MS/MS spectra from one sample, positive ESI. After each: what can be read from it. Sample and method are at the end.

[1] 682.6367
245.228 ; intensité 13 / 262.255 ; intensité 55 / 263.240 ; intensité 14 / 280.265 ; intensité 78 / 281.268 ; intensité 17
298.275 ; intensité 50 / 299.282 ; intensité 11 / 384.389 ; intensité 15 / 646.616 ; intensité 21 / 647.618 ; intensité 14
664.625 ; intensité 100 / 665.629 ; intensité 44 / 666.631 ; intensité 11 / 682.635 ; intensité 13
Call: C42H84NO5+; most likely C42H83NO5 as [M+H]+. No structure assigned. Class: Sphingolipids. It comes off at 10.2 min.
Peak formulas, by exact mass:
m/z 245.228 C18H29+
m/z 280.265 C18H34NO+
m/z 298.275 C18H36NO2+
m/z 646.616 C42H80NO3+
m/z 664.625 C42H82NO4+
m/z 682.635 C42H84NO5+ (precursor)

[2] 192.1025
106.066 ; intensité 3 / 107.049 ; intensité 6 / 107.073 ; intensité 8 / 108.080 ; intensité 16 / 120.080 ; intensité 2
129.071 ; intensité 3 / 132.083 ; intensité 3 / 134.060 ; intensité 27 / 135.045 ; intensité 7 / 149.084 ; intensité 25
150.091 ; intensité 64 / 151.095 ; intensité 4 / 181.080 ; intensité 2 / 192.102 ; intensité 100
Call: Composition C11H14NO2+; not identified further. Class: Pyridines and derivatives. It comes off at 2.7 min.
Peak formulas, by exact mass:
m/z 106.066 C7H8N+
m/z 107.049 C7H7O+
m/z 107.073 C7H9N+•
m/z 129.071 C10H9+
m/z 134.060 C8H8NO+
m/z 135.045 C8H7O2+
m/z 149.084 C9H11NO+•
m/z 150.091 C9H12NO+
m/z 192.102 C11H14NO2+ (precursor)

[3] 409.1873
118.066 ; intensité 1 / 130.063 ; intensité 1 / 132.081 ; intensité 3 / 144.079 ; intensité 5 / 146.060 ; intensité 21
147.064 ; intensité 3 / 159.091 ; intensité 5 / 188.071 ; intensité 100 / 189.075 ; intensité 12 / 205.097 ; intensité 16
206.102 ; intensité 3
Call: Composition C22H25N4O4+; not identified further. Class: Indoles and derivatives. It comes off at 1.0 min.
Possible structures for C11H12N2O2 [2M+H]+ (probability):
Tryptophan, NC(Cc1c[nH]c2ccccc12)C(=O)O 0.30
something else 0.70
Peak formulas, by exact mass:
m/z 146.060 C9H8NO+
m/z 159.091 C10H11N2+
m/z 188.071 C11H10NO2+
m/z 205.097 C11H13N2O2+

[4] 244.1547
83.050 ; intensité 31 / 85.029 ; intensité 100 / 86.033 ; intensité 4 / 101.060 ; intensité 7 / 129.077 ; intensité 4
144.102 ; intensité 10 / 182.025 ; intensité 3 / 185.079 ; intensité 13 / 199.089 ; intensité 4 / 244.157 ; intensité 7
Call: [M]+ of CAR 5:1, C12H22NO4; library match, given at the level the spectrum supports. It comes off at 1.4 min.
Peak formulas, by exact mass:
m/z 83.050 C5H7O+
m/z 85.029 C4H5O2+
m/z 101.060 C5H9O2+
m/z 144.102 C7H14NO2+
m/z 244.157 C12H22NO4+ (precursor)

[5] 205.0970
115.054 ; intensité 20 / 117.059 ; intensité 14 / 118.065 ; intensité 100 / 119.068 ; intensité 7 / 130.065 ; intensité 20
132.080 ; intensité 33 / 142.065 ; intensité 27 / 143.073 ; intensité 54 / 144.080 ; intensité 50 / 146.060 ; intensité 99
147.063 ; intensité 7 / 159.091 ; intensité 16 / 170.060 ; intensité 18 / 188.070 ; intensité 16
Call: Neutral formula C11H12N2O2 ([M+H]+); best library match Tryptophan, SMILES NC(Cc1c[nH]c2ccccc12)C(=O)O. It comes off at 1.0 min.
Peak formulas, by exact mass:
m/z 115.054 C9H7+
m/z 118.065 C8H8N+
m/z 130.065 C9H8N+ indolylmethyl (quinolinium)
m/z 132.080 C9H10N+
m/z 142.065 C10H8N+
m/z 143.073 C10H9N+•
m/z 144.080 C10H10N+
m/z 146.060 C9H8NO+
m/z 159.091 C10H11N2+ tryptophan immonium
m/z 170.060 C11H8NO+
m/z 188.070 C11H10NO2+

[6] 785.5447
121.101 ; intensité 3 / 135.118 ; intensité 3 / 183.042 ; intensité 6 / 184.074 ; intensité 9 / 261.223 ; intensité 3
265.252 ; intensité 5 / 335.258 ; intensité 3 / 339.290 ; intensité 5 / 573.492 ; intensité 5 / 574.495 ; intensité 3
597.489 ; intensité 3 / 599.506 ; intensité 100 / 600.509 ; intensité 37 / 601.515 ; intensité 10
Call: Not annotated. It comes off at 10.5 min.

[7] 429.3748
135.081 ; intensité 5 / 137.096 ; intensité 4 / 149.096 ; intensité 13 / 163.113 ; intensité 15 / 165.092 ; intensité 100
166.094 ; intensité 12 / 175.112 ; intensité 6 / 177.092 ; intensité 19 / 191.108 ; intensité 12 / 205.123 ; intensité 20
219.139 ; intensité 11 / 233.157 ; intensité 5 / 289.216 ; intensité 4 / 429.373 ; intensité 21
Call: Composition C29H49O2+; not identified further. Class: Prenol lipids. It comes off at 10.7 min.
Possible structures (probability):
Cc1c(C)c2c(c(C)c1O)C=CC(C)(CCCC(C)CCCC(C)CCCC(C)C)O2 as [M+H]+ 0.12
Tocopherylquinone, CC1=C(C)C(=O)C(CCC(C)(O)CCCC(C)CCCC(C)CCCC(C)C)=C(C)C1=O as [M+H-H2O]+ 0.09
Cc1c(C)c2c(c(C)c1O)CCC(C)(CCCC(C)CCCC(C)CCCC(C)(C)O)O2 as [M+H-H2O]+ 0.04
13-hydroxy-alpha-tocopherol, Cc1c(C)c2c(c(C)c1O)CCC(C)(CCCC(C)CCCC(C)CCCC(C)CO)O2 as [M+H-H2O]+ 0.03
something else 0.72
Peak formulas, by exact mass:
m/z 135.081 C9H11O+
m/z 137.096 C9H13O+
m/z 149.096 C10H13O+
m/z 163.113 C11H15O+
m/z 165.092 C10H13O2+
m/z 175.112 C12H15O+
m/z 177.092 C11H13O2+
m/z 191.108 C12H15O2+
m/z 205.123 C13H17O2+
m/z 219.139 C14H19O2+
m/z 429.373 C29H49O2+ (precursor)

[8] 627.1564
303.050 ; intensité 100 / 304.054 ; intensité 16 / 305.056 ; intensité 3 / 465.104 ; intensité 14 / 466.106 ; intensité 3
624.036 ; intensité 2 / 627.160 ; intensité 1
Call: Composition C27H31O17+; not identified further. Class: Flavonoids. It comes off at 3.4 min.
Possible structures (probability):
Delphinidin 3,5-diglucoside, OCC1OC(Oc2cc3c(OC4OC(CO)C(O)C(O)C4O)cc(O)cc3[o+]c2-c2cc(O)c(O)c(O)c2)C(O)C(O)C1O as [M]+ 0.18
q-Gal-glu, O=c1c(OC2OC(CO)C(O)C(O)C2O)c(-c2ccc(O)c(O)c2)oc2cc(OC3OC(CO)C(O)C(O)C3O)cc(O)c12 as [M+H]+ 0.08
something else 0.74
Peak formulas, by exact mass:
m/z 303.050 C15H11O7+
m/z 465.104 C21H21O12+
m/z 627.160 C27H31O17+ (precursor)

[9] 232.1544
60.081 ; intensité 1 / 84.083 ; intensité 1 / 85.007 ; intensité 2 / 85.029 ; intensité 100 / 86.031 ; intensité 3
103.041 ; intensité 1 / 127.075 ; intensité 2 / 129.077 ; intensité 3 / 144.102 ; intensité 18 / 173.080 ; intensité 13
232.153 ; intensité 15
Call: [M+H]+ of CAR 4:0, C11H21NO4; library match, given at the level the spectrum supports. Class: acylcarnitine. It comes off at 0.7 min.
Peak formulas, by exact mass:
m/z 60.081 C3H10N+
m/z 85.029 C4H5O2+
m/z 144.102 C7H14NO2+
m/z 173.080 C8H13O4+
m/z 232.153 C11H22NO4+ (precursor)

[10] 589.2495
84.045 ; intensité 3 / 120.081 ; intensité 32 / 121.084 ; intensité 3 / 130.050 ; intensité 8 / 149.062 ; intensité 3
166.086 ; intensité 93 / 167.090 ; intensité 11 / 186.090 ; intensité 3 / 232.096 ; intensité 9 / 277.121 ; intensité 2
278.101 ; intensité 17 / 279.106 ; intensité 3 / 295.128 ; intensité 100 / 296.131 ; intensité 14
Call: Composition C28H37N4O10+; not identified further. Class: Carboxylic acids and derivatives. It comes off at 1.6 min.
Peak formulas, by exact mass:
m/z 120.081 C8H10N+
m/z 130.050 C5H8NO3+
m/z 166.086 C9H12NO2+
m/z 232.096 C13H14NO3+
m/z 278.101 C14H16NO5+
m/z 295.128 C14H19N2O5+

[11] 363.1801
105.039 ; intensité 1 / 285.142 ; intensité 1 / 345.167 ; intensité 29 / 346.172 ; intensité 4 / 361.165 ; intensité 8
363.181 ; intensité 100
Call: Tentative composition C20H27O6+. It comes off at 5.1 min.
Peak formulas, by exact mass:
m/z 345.167 C20H25O5+
m/z 363.181 C20H27O6+ (precursor)

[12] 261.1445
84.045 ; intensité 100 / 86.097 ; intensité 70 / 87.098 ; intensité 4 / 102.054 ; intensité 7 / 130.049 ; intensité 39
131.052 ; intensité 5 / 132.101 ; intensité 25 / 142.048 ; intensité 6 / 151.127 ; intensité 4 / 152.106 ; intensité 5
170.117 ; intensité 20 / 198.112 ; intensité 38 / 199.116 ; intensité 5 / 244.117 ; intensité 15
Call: Level 2: gamma-Glutamylleucine | C11H20N2O5 | [M+H]+ | CC(C)CC(N=C(O)CCC(N)C(=O)O)C(=O)O Stereochemistry is not determined. It comes off at 1.0 min.
Peak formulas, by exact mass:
m/z 84.045 C4H6NO+
m/z 86.097 C5H12N+
m/z 130.049 C5H8NO3+
m/z 132.101 C6H14NO2+
m/z 152.106 C9H14NO+
m/z 170.117 C9H16NO2+
m/z 198.112 C10H16NO3+

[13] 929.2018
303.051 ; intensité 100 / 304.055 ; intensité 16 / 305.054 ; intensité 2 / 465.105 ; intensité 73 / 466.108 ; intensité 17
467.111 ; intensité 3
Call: Composition C42H41O24+; not identified further. Class: Flavonoids. It comes off at 4.1 min.
Peak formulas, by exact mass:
m/z 303.051 C15H11O7+
m/z 465.105 C21H21O12+

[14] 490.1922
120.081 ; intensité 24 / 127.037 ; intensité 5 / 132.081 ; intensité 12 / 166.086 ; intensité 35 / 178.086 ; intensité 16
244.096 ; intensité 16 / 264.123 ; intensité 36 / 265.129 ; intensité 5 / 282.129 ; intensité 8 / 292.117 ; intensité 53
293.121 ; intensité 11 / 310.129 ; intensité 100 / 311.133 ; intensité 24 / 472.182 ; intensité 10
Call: C21H32NO12+; most likely C21H31NO12 as [M+H]+. No structure assigned. Class: Carboxylic acids and derivatives. It comes off at 0.6 min.
Possible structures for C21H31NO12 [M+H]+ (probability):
O=C(O)C(Cc1ccccc1)NCC1(O)OCC(O)C(OC2OC(CO)C(O)C(O)C2O)C1O 0.24
O=C(O)C(Cc1ccccc1)NCC1(O)OC(CO)C(OC2OC(CO)C(O)C(O)C2O)C1O (in silico) 0.06
something else 0.70
Peak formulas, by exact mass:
m/z 120.081 C8H10N+
m/z 132.081 C9H10N+
m/z 166.086 C9H12NO2+
m/z 178.086 C10H12NO2+
m/z 244.096 C14H14NO3+
m/z 264.123 C14H18NO4+
m/z 292.117 C15H18NO5+
m/z 310.129 C15H20NO6+
m/z 472.182 C21H30NO11+

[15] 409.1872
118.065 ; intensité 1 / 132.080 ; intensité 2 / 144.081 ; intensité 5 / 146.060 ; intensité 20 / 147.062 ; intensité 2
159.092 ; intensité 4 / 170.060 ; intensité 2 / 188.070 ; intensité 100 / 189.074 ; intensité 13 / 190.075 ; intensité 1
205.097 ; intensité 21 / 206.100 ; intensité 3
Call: Composition C22H25N4O4+; not identified further. Class: Indoles and derivatives. It comes off at 1.0 min.
Possible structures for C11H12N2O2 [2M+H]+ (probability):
Tryptophan, NC(Cc1c[nH]c2ccccc12)C(=O)O 0.30
something else 0.70
Peak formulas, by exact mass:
m/z 144.081 C10H10N+
m/z 146.060 C9H8NO+
m/z 159.092 C10H11N2+
m/z 188.070 C11H10NO2+
m/z 205.097 C11H13N2O2+

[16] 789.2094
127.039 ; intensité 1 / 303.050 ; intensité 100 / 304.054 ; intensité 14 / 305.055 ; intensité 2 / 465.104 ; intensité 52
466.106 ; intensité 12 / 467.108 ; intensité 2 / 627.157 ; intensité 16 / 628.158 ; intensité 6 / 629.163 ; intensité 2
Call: Composition C33H41O22+; not identified further. Class: Flavonoids. It comes off at 2.8 min.
Peak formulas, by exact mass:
m/z 303.050 C15H11O7+
m/z 465.104 C21H21O12+
m/z 627.157 C27H31O17+

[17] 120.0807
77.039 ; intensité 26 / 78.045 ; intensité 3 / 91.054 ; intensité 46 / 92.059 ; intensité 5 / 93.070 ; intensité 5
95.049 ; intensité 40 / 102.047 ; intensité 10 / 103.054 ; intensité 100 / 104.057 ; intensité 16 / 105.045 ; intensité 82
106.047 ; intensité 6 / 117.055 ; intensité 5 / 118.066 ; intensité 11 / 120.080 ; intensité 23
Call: Composition C8H10N+; not identified further. It comes off at 0.5 min.
Peak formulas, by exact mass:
m/z 77.039 C6H5+
m/z 91.054 C7H7+
m/z 93.070 C7H9+
m/z 102.047 C8H6+•
m/z 103.054 C8H7+
m/z 120.080 C8H10N+ (precursor)

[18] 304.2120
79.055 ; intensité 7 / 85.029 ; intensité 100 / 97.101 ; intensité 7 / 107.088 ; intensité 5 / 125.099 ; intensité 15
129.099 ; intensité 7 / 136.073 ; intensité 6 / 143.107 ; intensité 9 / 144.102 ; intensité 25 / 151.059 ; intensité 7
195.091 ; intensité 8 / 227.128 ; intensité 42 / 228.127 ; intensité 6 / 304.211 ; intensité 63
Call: CAR 8:0;O, C15H29NO5, [M+H]+; acylcarnitine by its class-specific fragments. It comes off at 2.9 min.
Peak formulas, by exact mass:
m/z 79.055 C6H7+
m/z 85.029 C4H5O2+
m/z 97.101 C7H13+
m/z 143.107 C8H15O2+
m/z 144.102 C7H14NO2+
m/z 227.128 C12H19O4+
m/z 304.211 C15H30NO5+ (precursor)

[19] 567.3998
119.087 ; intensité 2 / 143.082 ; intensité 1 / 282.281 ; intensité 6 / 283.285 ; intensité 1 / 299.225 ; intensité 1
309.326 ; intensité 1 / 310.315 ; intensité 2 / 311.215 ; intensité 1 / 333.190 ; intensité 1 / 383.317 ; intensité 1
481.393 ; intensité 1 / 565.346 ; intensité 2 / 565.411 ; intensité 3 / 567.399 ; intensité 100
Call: Not annotated. It comes off at 10.5 min.

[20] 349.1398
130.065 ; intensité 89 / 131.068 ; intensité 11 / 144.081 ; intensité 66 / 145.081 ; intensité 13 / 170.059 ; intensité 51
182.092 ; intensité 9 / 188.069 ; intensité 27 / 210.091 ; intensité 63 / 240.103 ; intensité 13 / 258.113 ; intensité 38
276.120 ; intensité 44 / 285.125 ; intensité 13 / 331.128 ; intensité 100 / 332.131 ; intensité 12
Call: C17H21N2O6+; most likely C17H20N2O6 as [M+H]+. No structure assigned. It comes off at 0.7 min.
Possible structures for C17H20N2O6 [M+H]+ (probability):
O=CC(O)C(O)CC(O)C1NC(C(=O)O)Cc2c1[nH]c1ccccc21 (in silico) 0.12
something else 0.88
Peak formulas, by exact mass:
m/z 130.065 C9H8N+
m/z 144.081 C10H10N+
m/z 170.059 C11H8NO+
m/z 188.069 C11H10NO2+
m/z 210.091 C14H12NO+
m/z 240.103 C15H14NO2+
m/z 258.113 C15H16NO3+
m/z 285.125 C16H17N2O3+
m/z 331.128 C17H19N2O5+

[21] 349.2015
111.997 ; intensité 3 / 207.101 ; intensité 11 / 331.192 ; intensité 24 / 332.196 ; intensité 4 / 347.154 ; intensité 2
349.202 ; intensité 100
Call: Composition C20H29O5+; not identified further. It comes off at 5.4 min.
Peak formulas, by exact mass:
m/z 207.101 C12H15O3+
m/z 331.192 C20H27O4+
m/z 349.202 C20H29O5+ (precursor)

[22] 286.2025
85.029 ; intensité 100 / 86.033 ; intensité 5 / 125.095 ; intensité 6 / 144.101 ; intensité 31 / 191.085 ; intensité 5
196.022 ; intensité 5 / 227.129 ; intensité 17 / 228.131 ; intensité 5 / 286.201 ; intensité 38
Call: Composition C15H28NO4+; not identified further. Class: Fatty Acyls. It comes off at 4.3 min.
Peak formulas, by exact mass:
m/z 85.029 C4H5O2+
m/z 144.101 C7H14NO2+
m/z 227.129 C12H19O4+
m/z 286.201 C15H28NO4+ (precursor)

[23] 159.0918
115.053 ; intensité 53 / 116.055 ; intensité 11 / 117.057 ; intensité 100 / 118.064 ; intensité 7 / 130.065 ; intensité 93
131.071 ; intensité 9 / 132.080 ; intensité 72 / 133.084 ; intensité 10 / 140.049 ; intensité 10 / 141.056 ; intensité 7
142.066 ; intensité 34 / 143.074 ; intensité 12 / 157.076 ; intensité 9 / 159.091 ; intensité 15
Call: C10H11N2+; most likely C10H10N2 as [M+H]+. No structure assigned. It comes off at 0.9 min.
Possible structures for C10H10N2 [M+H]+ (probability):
1,2,3,4-tetrahydropyrrolo[2,3-b]indole, c1ccc2c3c([nH]c2c1)NCC3 0.39
3-(aziridin-2-yl)-1H-indole, c1ccc2c(C3CN3)c[nH]c2c1 0.10
2-(1H-indol-3-yl)ethanimine, N=CCc1c[nH]c2ccccc12 0.06
something else 0.45
Peak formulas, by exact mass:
m/z 115.053 C9H7+
m/z 117.057 C8H7N+•
m/z 118.064 C8H8N+
m/z 130.065 C9H8N+
m/z 132.080 C9H10N+
m/z 143.074 C10H9N+•
m/z 159.091 C10H11N2+ (precursor)

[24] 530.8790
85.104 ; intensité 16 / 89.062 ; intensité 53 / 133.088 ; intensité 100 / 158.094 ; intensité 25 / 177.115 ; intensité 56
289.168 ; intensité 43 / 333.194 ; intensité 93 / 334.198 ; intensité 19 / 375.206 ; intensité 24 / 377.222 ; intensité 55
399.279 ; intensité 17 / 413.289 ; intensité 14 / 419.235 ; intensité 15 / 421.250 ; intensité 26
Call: No annotation. It comes off at 8.4 min.

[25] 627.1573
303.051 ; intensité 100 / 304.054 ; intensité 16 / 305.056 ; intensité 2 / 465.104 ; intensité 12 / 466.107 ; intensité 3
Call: Composition C27H31O17+; not identified further. Class: Flavonoids. It comes off at 3.5 min.
Possible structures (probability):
Delphinidin 3,5-diglucoside, OCC1OC(Oc2cc3c(OC4OC(CO)C(O)C(O)C4O)cc(O)cc3[o+]c2-c2cc(O)c(O)c(O)c2)C(O)C(O)C1O as [M]+ 0.18
q-Gal-glu, O=c1c(OC2OC(CO)C(O)C(O)C2O)c(-c2ccc(O)c(O)c2)oc2cc(OC3OC(CO)C(O)C(O)C3O)cc(O)c12 as [M+H]+ 0.08
something else 0.74
Peak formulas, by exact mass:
m/z 303.051 C15H11O7+
m/z 465.104 C21H21O12+

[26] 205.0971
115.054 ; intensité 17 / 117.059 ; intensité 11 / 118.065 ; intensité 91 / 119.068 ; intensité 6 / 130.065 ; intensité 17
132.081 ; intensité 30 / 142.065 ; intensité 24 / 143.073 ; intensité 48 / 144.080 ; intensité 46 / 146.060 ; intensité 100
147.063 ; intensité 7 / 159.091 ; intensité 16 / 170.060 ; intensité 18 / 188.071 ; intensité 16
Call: [M+H]+, C11H12N2O2, NC(Cc1c[nH]c2ccccc12)C(=O)O, Tryptophan [level 2]. Class: Indoles and derivatives. It comes off at 0.9 min.
Peak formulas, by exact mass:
m/z 115.054 C9H7+
m/z 118.065 C8H8N+
m/z 130.065 C9H8N+ indolylmethyl (quinolinium)
m/z 132.081 C9H10N+
m/z 142.065 C10H8N+
m/z 143.073 C10H9N+•
m/z 144.080 C10H10N+
m/z 146.060 C9H8NO+
m/z 159.091 C10H11N2+ tryptophan immonium
m/z 170.060 C11H8NO+
m/z 188.071 C11H10NO2+

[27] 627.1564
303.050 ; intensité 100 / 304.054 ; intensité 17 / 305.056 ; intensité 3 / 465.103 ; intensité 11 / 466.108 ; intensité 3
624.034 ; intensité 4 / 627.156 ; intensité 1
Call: Composition C27H31O17+; not identified further. It comes off at 3.4 min.
Possible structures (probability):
Delphinidin 3,5-diglucoside, OCC1OC(Oc2cc3c(OC4OC(CO)C(O)C(O)C4O)cc(O)cc3[o+]c2-c2cc(O)c(O)c(O)c2)C(O)C(O)C1O as [M]+ 0.18
q-Gal-glu, O=c1c(OC2OC(CO)C(O)C(O)C2O)c(-c2ccc(O)c(O)c2)oc2cc(OC3OC(CO)C(O)C(O)C3O)cc(O)c12 as [M+H]+ 0.08
something else 0.74
Peak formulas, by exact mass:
m/z 303.050 C15H11O7+
m/z 465.103 C21H21O12+
m/z 627.156 C27H31O17+ (precursor)

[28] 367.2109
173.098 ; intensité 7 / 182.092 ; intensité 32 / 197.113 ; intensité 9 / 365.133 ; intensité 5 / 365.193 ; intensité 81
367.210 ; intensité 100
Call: Unassigned. It comes off at 4.2 min.

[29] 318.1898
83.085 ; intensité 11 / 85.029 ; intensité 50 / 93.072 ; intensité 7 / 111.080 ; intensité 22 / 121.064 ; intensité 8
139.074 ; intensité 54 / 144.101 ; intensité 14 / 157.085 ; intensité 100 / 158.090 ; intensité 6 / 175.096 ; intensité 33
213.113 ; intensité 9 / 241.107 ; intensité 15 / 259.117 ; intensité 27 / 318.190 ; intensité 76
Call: acylcarnitine; CAR 8:1;O2; C15H27NO6; [M+H]+. Only the carbons, unsaturation and extra oxygens of the chain are known. It comes off at 3.0 min.
Peak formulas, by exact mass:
m/z 83.085 C6H11+
m/z 85.029 C4H5O2+
m/z 111.080 C7H11O+
m/z 121.064 C8H9O+
m/z 144.101 C7H14NO2+
m/z 157.085 C8H13O3+
m/z 175.096 C8H15O4+
m/z 213.113 C11H17O4+
m/z 241.107 C12H17O5+
m/z 259.117 C12H19O6+
m/z 318.190 C15H28NO6+ (precursor)

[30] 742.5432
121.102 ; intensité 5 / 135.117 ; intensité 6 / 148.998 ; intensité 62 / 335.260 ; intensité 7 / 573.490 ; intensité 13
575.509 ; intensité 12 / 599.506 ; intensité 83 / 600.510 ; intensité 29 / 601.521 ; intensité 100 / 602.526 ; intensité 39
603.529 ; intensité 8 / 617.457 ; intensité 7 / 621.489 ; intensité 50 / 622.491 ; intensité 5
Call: phosphatidylethanolamine; PE 36:3; C41H76NO8P; [M+H]+. Sum composition; the individual chains are not resolved. It comes off at 9.9 min.
Peak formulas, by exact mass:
m/z 121.102 C9H13+
m/z 135.117 C10H15+
m/z 573.490 C37H65O4+
m/z 599.506 C39H67O4+
m/z 601.521 C39H69O4+
m/z 617.457 C34H66O7P+

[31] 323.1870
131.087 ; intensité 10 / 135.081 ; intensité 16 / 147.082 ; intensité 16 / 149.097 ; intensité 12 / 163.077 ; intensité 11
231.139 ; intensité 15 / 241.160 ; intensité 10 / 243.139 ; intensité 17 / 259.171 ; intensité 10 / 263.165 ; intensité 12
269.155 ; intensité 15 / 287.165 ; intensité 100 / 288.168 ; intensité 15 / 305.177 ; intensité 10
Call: Formula only (level 4): C18H26O5, [M+H]+. It comes off at 4.4 min.
Peak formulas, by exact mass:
m/z 135.081 C9H11O+
m/z 149.097 C10H13O+
m/z 231.139 C15H19O2+
m/z 241.160 C17H21O+
m/z 243.139 C16H19O2+
m/z 259.171 C17H23O2+
m/z 263.165 C16H23O3+
m/z 269.155 C18H21O2+
m/z 287.165 C18H23O3+

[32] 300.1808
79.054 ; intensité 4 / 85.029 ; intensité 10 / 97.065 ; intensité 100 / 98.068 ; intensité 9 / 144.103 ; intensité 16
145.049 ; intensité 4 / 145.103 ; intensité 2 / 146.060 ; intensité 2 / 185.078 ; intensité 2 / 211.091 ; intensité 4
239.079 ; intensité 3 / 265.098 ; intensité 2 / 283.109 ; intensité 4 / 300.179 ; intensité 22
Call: Composition C15H26NO5+; not identified further. It comes off at 3.0 min.
Peak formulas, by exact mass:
m/z 79.054 C6H7+
m/z 85.029 C4H5O2+
m/z 97.065 C6H9O+
m/z 144.103 C7H14NO2+
m/z 145.049 C6H9O4+
m/z 300.179 C15H26NO5+ (precursor)

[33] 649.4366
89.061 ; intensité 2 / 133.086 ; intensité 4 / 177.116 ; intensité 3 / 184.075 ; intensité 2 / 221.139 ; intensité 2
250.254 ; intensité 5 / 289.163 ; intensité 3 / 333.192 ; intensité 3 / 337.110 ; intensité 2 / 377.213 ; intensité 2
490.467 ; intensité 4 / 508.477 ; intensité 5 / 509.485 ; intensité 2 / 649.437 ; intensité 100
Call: Unknown. It comes off at 9.1 min.

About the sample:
Source given for the study: food metagenome
Acquired on: maXis
Study design: Global FoodOmics survey of metabolites in many fruits and vegetables, extracted with ethanol. Each run is a different food item, with no experimental treatment groups, plus blanks and a standard mix.
Preparation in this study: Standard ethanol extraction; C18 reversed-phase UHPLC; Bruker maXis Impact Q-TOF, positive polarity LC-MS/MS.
Extract: ethanol
Method: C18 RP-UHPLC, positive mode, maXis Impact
Treatment: cooked
Data set: GFOP - Food - Plate12 fruit vegetable
